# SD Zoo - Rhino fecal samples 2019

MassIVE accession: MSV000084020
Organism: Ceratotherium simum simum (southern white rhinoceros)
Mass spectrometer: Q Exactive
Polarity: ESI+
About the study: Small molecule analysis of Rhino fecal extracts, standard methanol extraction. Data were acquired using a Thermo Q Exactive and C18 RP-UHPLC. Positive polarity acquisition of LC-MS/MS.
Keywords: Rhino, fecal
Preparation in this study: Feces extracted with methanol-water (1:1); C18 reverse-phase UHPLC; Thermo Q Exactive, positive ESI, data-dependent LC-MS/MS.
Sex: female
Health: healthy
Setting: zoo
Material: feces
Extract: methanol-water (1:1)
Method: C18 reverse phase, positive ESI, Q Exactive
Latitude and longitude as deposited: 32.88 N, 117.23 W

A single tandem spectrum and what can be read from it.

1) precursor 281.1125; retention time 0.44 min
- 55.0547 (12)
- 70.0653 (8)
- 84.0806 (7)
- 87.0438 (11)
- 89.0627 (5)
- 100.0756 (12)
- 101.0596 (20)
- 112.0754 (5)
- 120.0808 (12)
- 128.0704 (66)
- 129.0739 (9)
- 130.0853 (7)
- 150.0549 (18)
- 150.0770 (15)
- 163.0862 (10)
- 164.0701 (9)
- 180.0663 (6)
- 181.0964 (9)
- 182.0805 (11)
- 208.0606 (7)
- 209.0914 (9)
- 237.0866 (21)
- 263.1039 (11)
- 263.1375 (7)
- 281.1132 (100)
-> Tentative composition C13H17N2O5+.
Peak formulas, by exact mass: 281.1132 precursor; 237.0866 C11H13N2O4+ (loss of C2H4O); 209.0914 C10H13N2O3+ (loss of C3H4O2); 208.0606 C10H10NO4+ (loss of C3H7NO); 182.0805 C9H12NO3+ (loss of C4H5NO2); 181.0964 C9H13N2O2+; 180.0663 C9H10NO3+; 164.0701 C9H10NO2+; 163.0862 C9H11N2O+; 150.0549 C8H8NO2+; 130.0853 C6H12NO2+; 128.0704 C6H10NO2+; 120.0808 C8H10N+; 112.0754 C6H10NO+; 101.0596 C5H9O2+; 100.0756 C5H10NO+; 87.0438 C4H7O2+; 84.0806 C5H10N+; 70.0653 C4H8N+; 55.0547 C4H7+
